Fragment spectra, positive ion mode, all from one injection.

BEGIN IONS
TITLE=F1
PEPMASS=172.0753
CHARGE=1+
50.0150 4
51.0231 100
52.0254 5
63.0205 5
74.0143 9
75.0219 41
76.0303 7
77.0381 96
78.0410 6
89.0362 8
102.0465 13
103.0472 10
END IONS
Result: Peaks explained: 77.0381 C6H5+, 51.0231 C4H3+. Ion formula C11H10NO+; adduct and structure open. RT 1.4 min.

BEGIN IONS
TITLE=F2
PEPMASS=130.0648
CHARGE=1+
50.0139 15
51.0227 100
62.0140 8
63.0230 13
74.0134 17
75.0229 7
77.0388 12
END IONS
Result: [M+H]+ of Quinoline (C9H7N); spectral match. c1ccc2ncccc2c1 A positional isomer or stereoisomer could give the same spectrum. (Organoheterocyclic compounds > Quinolines and derivatives). RT 1.4 min.

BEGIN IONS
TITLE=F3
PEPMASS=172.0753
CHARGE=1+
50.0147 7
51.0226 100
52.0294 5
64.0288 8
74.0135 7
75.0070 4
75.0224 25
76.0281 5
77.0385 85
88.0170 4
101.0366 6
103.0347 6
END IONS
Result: Ion formula C11H10NO+; adduct and structure open. RT 1.4 min.

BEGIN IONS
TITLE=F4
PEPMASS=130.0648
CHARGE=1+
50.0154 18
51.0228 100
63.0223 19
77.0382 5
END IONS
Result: Neutral formula C9H7N ([M+H]+); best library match Quinoline, SMILES c1ccc2ncccc2c1. Compound class: Organoheterocyclic compounds > Quinolines and derivatives. RT 1.4 min.

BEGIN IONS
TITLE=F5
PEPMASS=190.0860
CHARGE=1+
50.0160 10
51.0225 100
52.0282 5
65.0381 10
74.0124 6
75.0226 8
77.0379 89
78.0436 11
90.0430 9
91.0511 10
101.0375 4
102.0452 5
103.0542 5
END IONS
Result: Assigned ions: 103.0542 C8H7+, 101.0375 C8H5+, 77.0379 C6H5+, 65.0381 C5H5+, 51.0225 C4H3+. Best ion formula, uncertain: C11H12NO2+. RT 1.4 min.

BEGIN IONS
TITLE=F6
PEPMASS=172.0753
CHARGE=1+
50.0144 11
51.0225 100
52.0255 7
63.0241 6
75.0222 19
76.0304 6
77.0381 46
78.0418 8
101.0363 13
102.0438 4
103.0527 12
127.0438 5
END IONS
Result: Ion formula C11H10NO+; adduct and structure open. RT 1.4 min.

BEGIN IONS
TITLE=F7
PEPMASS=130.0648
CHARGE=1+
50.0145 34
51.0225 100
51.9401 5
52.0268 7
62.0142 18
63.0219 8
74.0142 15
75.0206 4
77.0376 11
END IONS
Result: Main product ions: 77.0376 C6H5+, 63.0219 C5H3+, 51.0225 C4H3+. C9H7N, seen as [M+H]+. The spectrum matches Quinoline, c1ccnc2ccccc12 (MSI level 2). Isomers are not excluded. Belongs to Quinolines and derivatives. RT 1.4 min.

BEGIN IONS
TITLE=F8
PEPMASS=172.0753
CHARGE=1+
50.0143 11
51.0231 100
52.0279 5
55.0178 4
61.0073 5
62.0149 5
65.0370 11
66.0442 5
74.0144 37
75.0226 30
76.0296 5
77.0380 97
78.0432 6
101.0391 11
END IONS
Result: Ion formula C11H10NO+; adduct and structure open. RT 1.4 min.

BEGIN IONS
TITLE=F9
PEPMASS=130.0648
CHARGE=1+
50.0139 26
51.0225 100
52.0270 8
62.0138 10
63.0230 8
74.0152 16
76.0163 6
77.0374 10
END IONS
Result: Marker ions: 77.0374 phenyl. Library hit: Quinoline; C9H7N; [M+H]+; c1cccc2ncccc12. Regioisomers cannot be ruled out by MS2. Compound class: Organoheterocyclic compounds / Quinolines and derivatives. RT 1.4 min.

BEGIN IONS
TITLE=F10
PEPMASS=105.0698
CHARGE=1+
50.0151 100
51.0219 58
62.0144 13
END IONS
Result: Ion formula C8H9+; adduct and structure open. RT 1.4 min.

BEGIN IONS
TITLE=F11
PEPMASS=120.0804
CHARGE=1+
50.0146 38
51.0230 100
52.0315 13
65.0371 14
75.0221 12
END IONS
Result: Ion formula C8H10N+; adduct and structure open. RT 1.5 min.

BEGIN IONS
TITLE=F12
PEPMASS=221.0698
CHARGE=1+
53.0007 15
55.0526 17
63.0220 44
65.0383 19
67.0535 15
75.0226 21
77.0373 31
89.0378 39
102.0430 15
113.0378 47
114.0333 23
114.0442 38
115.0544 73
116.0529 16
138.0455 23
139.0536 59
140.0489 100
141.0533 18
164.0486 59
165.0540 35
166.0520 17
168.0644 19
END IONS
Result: Likely formula C14H8N2O ([M+H]+, ion C14H9N2O+). RT 1.5 min.
Candidates for C14H8N2O [M+H]+, with the chance of each: Canthin-6-one, O=c1ccc2nccc3c4ccccc4n1c23: 0.19 | 1,9-Pyrazoloanthrone, O=C1c2ccccc2-c2n[nH]c3cccc1c23: 0.05 | pyrrolo[1,2-a]perimidin-10-one, O=C1C=CC2=Nc3cccc4cccc(c34)N12: 0.04 | something else: 0.72

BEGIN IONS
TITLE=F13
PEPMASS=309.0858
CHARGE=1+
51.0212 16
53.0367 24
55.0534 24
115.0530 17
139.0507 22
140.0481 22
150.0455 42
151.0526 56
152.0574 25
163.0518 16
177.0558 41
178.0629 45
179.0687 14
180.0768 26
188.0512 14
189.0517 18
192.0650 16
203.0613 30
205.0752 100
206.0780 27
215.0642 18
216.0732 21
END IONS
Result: Likely formula C17H12N2O4 ([M+H]+, ion C17H13N2O4+). RT 1.6 min.
Candidates for C17H12N2O4 [M+H]+, with the chance of each: Flazin, O=C(O)c1cc2c([nH]c3ccccc32)c(-c2ccc(CO)o2)n1: 0.36 | O=C(O)C(=Cc1c[nH]c2ncccc12)c1ccc2c(c1)OCO2: 0.04 | something else: 0.60

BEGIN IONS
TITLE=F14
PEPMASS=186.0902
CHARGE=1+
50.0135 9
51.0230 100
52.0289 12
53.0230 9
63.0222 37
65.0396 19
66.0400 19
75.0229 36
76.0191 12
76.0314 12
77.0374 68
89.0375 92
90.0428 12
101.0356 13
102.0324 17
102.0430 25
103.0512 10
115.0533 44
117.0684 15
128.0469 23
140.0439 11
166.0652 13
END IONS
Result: Fragment formulas: 89.0375 C7H5+, 77.0374 C6H5+, 51.0230 C4H3+. Ion formula C12H12NO+; adduct and structure open. RT 1.6 min.

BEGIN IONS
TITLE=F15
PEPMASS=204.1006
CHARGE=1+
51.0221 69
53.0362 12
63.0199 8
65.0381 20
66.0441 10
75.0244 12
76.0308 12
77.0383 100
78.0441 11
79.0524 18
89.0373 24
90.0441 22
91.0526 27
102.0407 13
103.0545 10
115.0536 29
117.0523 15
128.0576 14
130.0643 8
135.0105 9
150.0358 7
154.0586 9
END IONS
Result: Assigned ions: 115.0536 C9H7+, 91.0526 C7H7+, 77.0383 C6H5+, 51.0221 C4H3+. Ion formula C12H14NO2+; adduct and structure open. RT 1.6 min.

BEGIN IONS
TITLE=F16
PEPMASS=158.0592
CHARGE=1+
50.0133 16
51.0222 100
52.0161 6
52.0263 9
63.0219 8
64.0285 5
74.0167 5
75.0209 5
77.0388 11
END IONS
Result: Ion formula C10H8NO+; adduct and structure open. RT 1.7 min.

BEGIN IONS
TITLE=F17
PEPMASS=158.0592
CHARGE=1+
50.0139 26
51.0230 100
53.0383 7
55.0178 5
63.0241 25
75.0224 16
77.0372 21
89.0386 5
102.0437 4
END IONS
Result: Ion formula C10H8NO+; adduct and structure open. RT 1.7 min.

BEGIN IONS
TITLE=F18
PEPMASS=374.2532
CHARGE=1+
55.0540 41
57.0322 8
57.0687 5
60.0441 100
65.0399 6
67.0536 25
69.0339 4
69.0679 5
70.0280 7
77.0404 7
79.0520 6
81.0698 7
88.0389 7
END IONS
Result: Likely formula C19H35NO6 ([M+H]+, ion C19H36NO6+). RT 1.7 min.

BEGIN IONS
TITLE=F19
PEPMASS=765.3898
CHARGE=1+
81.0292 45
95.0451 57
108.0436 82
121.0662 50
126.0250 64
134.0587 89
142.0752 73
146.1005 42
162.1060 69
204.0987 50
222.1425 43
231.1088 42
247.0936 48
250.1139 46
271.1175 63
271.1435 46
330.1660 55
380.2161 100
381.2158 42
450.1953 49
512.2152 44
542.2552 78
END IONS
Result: No confident match or formula. RT 1.8 min.

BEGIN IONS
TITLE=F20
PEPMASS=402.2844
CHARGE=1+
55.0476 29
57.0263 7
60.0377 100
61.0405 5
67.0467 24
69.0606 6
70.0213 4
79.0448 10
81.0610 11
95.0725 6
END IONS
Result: Unknown. RT 1.9 min.

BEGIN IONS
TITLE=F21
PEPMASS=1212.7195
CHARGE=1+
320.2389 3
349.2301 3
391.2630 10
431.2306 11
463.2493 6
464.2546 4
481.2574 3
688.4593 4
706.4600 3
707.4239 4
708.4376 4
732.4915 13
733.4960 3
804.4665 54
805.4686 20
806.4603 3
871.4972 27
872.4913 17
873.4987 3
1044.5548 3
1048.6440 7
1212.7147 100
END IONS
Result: Unknown. RT 2.2 min.

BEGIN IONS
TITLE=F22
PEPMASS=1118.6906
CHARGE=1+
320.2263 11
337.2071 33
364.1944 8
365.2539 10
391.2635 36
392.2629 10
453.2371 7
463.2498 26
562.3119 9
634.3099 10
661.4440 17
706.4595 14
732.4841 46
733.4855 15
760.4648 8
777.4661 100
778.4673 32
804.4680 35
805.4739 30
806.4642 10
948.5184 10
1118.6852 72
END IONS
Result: Not annotated. RT 2.6 min.

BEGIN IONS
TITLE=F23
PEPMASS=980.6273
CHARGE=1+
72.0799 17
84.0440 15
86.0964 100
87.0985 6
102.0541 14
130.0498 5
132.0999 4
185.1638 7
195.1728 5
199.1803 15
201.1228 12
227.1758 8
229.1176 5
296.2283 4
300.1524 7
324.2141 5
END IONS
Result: Ion formula C49H86N7O13+; adduct and structure open. Likely class: Peptidomimetics. RT 2.6 min.

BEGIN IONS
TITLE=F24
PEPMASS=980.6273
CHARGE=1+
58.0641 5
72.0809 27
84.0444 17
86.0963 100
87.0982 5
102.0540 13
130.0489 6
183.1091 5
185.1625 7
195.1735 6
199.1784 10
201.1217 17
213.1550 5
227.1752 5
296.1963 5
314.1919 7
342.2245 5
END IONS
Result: Peaks explained: 86.0963 C5H12N+, 72.0809 C4H10N+. Ion formula C49H86N7O13+; adduct and structure open. Likely class: Peptidomimetics. RT 2.6 min.

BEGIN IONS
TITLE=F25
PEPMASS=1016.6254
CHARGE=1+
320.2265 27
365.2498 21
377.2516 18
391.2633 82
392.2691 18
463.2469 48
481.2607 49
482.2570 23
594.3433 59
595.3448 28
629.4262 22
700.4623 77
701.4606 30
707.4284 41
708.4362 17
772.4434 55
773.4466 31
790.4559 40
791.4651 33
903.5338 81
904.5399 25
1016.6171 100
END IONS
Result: Likely formula C50H87N7O13 ([M+Na]+, ion C50H87N7NaO13+). Likely class: Peptidomimetics. RT 2.6 min.

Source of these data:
Species: Antarctic bacteria
MS platform: Agilent QTOF
Preparation in this study: In situ ethyl acetate extraction of 7-day cultures at 15 °C, dried, resuspended in methanol; 1 µL on Zorbax C8 RRHD column, water/acetonitrile gradient, Agilent QTOF MS/MS at 20 eV.
Medium: M2
Project: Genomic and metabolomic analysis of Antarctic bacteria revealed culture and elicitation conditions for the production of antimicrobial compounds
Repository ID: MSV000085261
